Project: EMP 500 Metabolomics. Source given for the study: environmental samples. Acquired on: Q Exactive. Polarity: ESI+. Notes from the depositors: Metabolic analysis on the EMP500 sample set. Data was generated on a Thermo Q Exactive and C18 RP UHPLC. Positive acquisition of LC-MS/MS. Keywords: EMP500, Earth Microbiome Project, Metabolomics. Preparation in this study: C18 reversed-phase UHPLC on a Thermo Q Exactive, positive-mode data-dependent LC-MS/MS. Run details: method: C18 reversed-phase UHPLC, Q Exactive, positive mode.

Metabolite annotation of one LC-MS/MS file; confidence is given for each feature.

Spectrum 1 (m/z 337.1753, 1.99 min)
70.0654 54 C4H8N+
84.0808 25 C5H10N+
105.0334 64 C7H5O+
126.0913 29 C7H12NO+
162.0549 100 C9H8NO2+
201.1021 28 C12H13N2O+
219.1129 30 C12H15N2O2+
237.1232 17 C12H17N2O3+
319.1651 25 C17H23N2O4+ (loss of H2O)
337.1712 23
Interpretation: Ion formula probably C17H25N2O5+.

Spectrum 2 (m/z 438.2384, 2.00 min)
72.0810 43 C4H10N+
129.1386 7 C7H17N2+
147.0439 100 C9H7O2+
203.1177 7 C12H15N2O+
204.1019 99 C12H14NO2+
221.1284 15 C12H17N2O2+
275.1747 34 C16H23N2O2+
292.2012 99 C16H26N3O2+
293.2045 8
438.2386 47 C25H32N3O4+ (precursor)
Interpretation: Level 3: C25H31N3O4 | [M+H]+ | Dicoumaroyl Spermidine or isomer | O=C(C=Cc1ccc(O)cc1)NCCCCNCCCNC(=O)C=Cc1ccc(O)cc1

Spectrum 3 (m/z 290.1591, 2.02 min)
74.0602 38 C3H8NO+
120.0655 55 C4H10NO3+
130.0650 57 C9H8N+
134.0809 36 C5H12NO3+
208.1331 46 C12H18NO2+ (loss of CH6O4)
226.1437 100 C12H20NO3+ (loss of CH2O2 + H2O)
254.1385 87 C13H20NO4+ (loss of 2 H2O)
254.1748 57
272.1489 59 C13H22NO5+ (loss of H2O)
272.1850 45
Interpretation: Ion C13H24NO6+, likely [M+H]+ of C13H23NO6; structure open.

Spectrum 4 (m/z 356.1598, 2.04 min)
70.0654 100 C4H8N+
84.0808 7 C5H10N+
91.0542 7 C7H7+
105.0334 20 C7H5O+
106.0286 19 C6H4NO+
188.1069 35 C12H14NO+
189.1019 32 C11H13N2O+
202.0972 11 C11H12N3O+
220.1081 24 C11H14N3O2+
356.1605 25 C19H22N3O4+ (precursor)
Interpretation: Ion C19H22N3O4+, likely [M+H]+ of C19H21N3O4; structure open.

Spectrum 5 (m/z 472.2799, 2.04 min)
70.0654 32 C4H8N+
72.0810 78 C4H10N+
86.0965 31 C5H12N+
137.0594 16 C8H9O2+
205.1333 11 C12H17N2O+
206.1176 68 C12H16NO2+
235.1439 11 C13H19N2O2+
236.1280 70 C13H18NO3+
251.1253 14 C12H17N3O3+•
472.2800 100 C26H38N3O5+ (precursor)
Interpretation: Ion C26H38N3O5+, likely [M+H]+ of C26H37N3O5; structure open.
Possible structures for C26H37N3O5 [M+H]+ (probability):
- 0.12 COc1cc(CCC(=O)NCCCN(CCCCN)C(=O)CCc2ccc(O)cc2)ccc1O (in silico)
- 0.05 COc1cc(CCC(=O)N(CCCCN)CCCNC(=O)CCc2ccc(O)cc2)ccc1O (in silico)
- 0.83 none of these

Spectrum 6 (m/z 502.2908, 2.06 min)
72.0810 55 C4H10N+
86.0964 14 C5H12N+
137.0596 23 C8H9O2+
235.1439 19 C13H19N2O2+
236.1279 100 C13H18NO3+
237.1312 8
250.1437 8 C14H20NO3+
306.2163 9 C17H28N3O2+
307.1997 8 C17H27N2O3+
502.2910 59 C27H40N3O6+ (precursor)
Interpretation: Ion C27H40N3O6+, likely [M+H]+ of C27H39N3O6; structure open. Class: Phenols.
Possible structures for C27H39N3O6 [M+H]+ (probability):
- 0.16 COc1cc(CCC(=O)NCCCCNCCCNC(=O)CCc2ccc(O)c(OC)c2)ccc1O (in silico)
- 0.03 COc1ccc(CCC(=O)NCCCCNCCCNC(=O)CCc2ccc(OC)c(O)c2)cc1O (in silico)
- 0.81 none of these

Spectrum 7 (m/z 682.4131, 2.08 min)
70.0654 79 C4H8N+
72.0810 100 C4H10N+
169.1335 37 C9H17N2O+
185.0919 47 C8H13N2O3+
187.1078 47 C8H15N2O3+
197.1283 49 C10H17N2O2+
266.1497 31 C13H20N3O3+
284.1599 97 C13H22N3O4+
397.2447 82
496.3125 74 C24H42N5O6+
Interpretation: Ion C32H56N7O9+, likely [M+H]+ of C32H55N7O9; structure open.

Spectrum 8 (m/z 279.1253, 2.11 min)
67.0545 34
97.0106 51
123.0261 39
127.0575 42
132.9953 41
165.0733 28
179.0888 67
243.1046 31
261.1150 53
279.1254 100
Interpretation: No confident match or formula.

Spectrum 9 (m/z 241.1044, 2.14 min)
111.0439 38 C6H7O2+
127.0388 10 C6H7O3+
145.1011 11
149.0960 14 C10H13O+ (loss of H5NaO4)
163.1115 12
181.1220 20
191.1065 19
195.0991 11 C9H16NaO3+ (loss of CH2O2)
209.1169 10
241.1045 100 C10H18NaO5+ (precursor)
Interpretation: Ion C10H18NaO5+, likely [M+Na]+ of C10H18O5; structure open. This ion alone may not settle the call.

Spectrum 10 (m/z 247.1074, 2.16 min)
107.0855 12
130.0650 35 C9H8N+ indolylmethyl (quinolinium)
132.0806 10 C9H10N+ (piece *Cc1c[nH]c2ccccc12)
146.0599 22 C9H8NO+
159.0916 90 C10H11N2+ tryptophan immonium
170.0599 11 C11H8NO+ (loss of C2H7NO2)
187.0866 14 C11H11N2O+ (loss of C2H4O2)
188.0704 100 C11H10NO2+ (piece *C(Cc1c[nH]c2ccccc12)C(=O)O)
201.1021 69 C12H13N2O+ (loss of CH2O2)
205.0971 18 C11H13N2O2+ (loss of C2H2O)
Interpretation: [M+H]+ of N-Acetyltryptophan (C13H14N2O3); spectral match. CC(=O)NC(Cc1c[nH]c2ccccc12)C(=O)O

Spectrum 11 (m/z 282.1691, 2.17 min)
109.1010 7 C8H13+
140.0704 12 C7H10NO2+
208.1694 38 C13H22NO+ (loss of C2H2O3)
218.1539 23 C14H20NO+ (loss of CH2O2 + H2O)
228.1381 7 C15H18NO+ (loss of 3 H2O)
236.1643 79 C14H22NO2+ (loss of CH2O2)
246.1484 13 C15H20NO2+ (loss of 2 H2O)
264.1589 100 C15H22NO3+ (loss of H2O)
265.1627 7
282.1690 13 C15H24NO4+ (precursor)
Interpretation: Ion C15H24NO4+, likely [M+H]+ of C15H23NO4; structure open.
Possible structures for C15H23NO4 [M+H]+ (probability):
- 0.09 Myxofacycline C, CC(C)CCCCC(=O)c1cc(CCCC(=O)O)no1
- 0.07 CCC1C(=O)NC(C=O)(C(O)C2C=CCCC2)C1(C)O
- 0.06 Dainic Acid A, CC(C)=CCC=C(C)C1CNC(C(=O)O)C1CC(=O)O
- 0.04 CC12OC(=O)C1(CC1CCCCC1)NC(=O)C2CCO (in silico)
- 0.04 CC=CCCCCC(O)C12NC(=O)C(C)C1(C)OC2=O
- 0.70 none of these

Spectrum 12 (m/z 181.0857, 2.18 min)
55.0183 5
79.0544 9 C6H7+
93.0699 8 C7H9+ (loss of C3H4O3)
107.0855 11 C8H11+ (loss of C2H2O3)
117.0698 27 C9H9+ (loss of CH2O2 + H2O)
125.0233 25
135.0803 100 C9H11O+ (loss of CH2O2)
137.0960 5
163.0753 5 C10H11O2+ (loss of H2O)
181.0858 12 C10H13O3+ (precursor)
Interpretation: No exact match. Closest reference: Sebacic acid, O=C(O)CCCCCCCCC(=O)O ([M+H-H2O]+ 185.1172), shifted by -4.0313 (-H4). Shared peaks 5, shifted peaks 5. Ion formula C10H13O3+. The link is tentative.

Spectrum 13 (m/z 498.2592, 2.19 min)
72.0810 16
145.0283 24 C9H5O2+
177.0546 100 C10H9O3+ feruloyl acylium
233.1283 5
234.1123 55 C13H16NO3+ (piece *CCCNC(=O)C=Cc1ccc(O)c(OC)c1)
251.1386 6
304.2012 8
305.1847 11 C17H25N2O3+
322.2121 45 C17H28N3O3+
498.2592 31 C27H36N3O6+ (precursor)
Interpretation: Putatively Di-feruloyl-spermidine (C27H35N3O6, [M+H]+): COc1cc(C=CC(=O)NCCCCNCCCNC(=O)C=Cc2ccc(O)c(OC)c2)ccc1O A positional isomer or stereoisomer could give the same spectrum.

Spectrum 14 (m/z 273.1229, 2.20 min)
84.0808 87 C5H10N+
162.0549 28 C9H8NO2+
273.1230 100 C15H17N2O3+ (precursor)
Interpretation: Ion formula probably C15H17N2O3+.
Possible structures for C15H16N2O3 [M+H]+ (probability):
- 0.07 N-(2-oxochromen-6-yl)piperidine-2-carboxamide, O=C(Nc1ccc2oc(=O)ccc2c1)C1CCCCN1
- 0.04 1-oxo-2-[(3S)-2-oxoazepan-3-yl]-3H-isoindole-4-carbaldehyde, O=Cc1cccc2c1CN(C1CCCCNC1=O)C2=O
- 0.03 4-methyl-2-[(3S)-2-oxoazepan-3-yl]isoindole-1,3-dione, Cc1cccc2c1C(=O)N(C1CCCCNC1=O)C2=O
- 0.86 none of these

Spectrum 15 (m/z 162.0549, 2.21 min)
91.0541 4 C7H7+ (loss of C2HNO2)
116.0494 6 C8H6N+ (loss of CH2O2)
118.0650 100 C8H8N+ (loss of CO2)
119.0684 5
134.0599 5 C8H8NO+ (loss of CO)
144.0443 16 C9H6NO+ (loss of H2O)
162.0549 61 C9H8NO2+ (precursor)
Interpretation: Indole-3-carboxylic acid, C9H7NO2, [M+H]+, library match (level 2). SMILES O=C(O)c1c[nH]c2ccccc12 Stereochemistry is not determined. Possibly an in-source product of 14.

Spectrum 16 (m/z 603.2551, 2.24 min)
145.0283 20 C9H5O2+
177.0546 100 C10H9O3+
178.0579 5
265.1542 14 C14H21N2O3+
427.2074 5 C20H31N2O8+
441.2020 4
Interpretation: Ion C30H39N2O11+, likely [M+H]+ of C30H38N2O11; structure open.
Possible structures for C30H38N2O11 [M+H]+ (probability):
- 0.16 COc1cc(C=CC(=O)NCCCCNC(=O)C=Cc2ccc(OC3OC(CO)C(O)C(O)C3O)c(OC)c2)ccc1O (in silico)
- 0.84 none of these

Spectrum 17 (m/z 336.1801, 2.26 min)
70.0654 10 C4H8N+
91.0542 10 C7H7+
95.0855 7 C7H11+
105.0335 7 C7H5O+
109.1012 18 C8H13+
117.0698 19 C9H9+
154.1227 54 C9H16NO+
172.1332 100 C9H18NO2+
209.1326 9 C16H17+
336.1805 28 C18H26NO5+ (precursor)
Interpretation: Ion formula C18H26NO5+; adduct and structure open.

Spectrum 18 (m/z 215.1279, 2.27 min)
67.0545 12
91.0542 20 C7H7+
105.0698 12 C8H9+
107.0855 16 C8H11+
109.1011 33 C8H13+
133.1011 100 C10H13+ (loss of CH6O4)
151.1117 63 C10H15O+ (loss of CH2O2 + H2O)
161.0961 20
179.1065 17
215.1278 36 C11H19O4+ (precursor)
Interpretation: Level 3: C11H18O4 | [M+H]+ | 2-Undecenedioic acid or isomer | O=C(O)C=CCCCCCCCC(=O)O Lipid shorthand: FA 11:2;O2.

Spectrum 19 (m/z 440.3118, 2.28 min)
70.0654 4 C4H8N+
83.0605 5 C4H7N2+
95.0603 30 C5H7N2+
112.0869 45 C5H10N3+
113.0709 10 C5H9N2O+
177.0545 10 C10H9O3+
293.2104 4 C18H29O3+
422.3049 4
423.2875 6 C23H39N2O5+ (loss of NH3)
440.3122 100 C23H42N3O5+ (precursor)
Interpretation: Ion formula probably C23H42N3O5+.

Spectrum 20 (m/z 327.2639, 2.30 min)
80.0496 14 C5H6N+
106.0651 13 C7H8N+
164.1434 16 C11H18N+
192.1382 28
210.1488 80 C12H20NO2+
270.2059 13 C15H28NO3+ (loss of C3H7N)
274.2161 15 C18H28NO+ (loss of 2 H2O + NH3)
292.2265 48 C18H30NO2+ (loss of H2O + NH3)
310.2365 20 C18H32NO3+ (loss of NH3)
327.2639 100 C18H35N2O3+ (precursor)
Interpretation: Ion formula C18H35N2O3+; adduct and structure open.
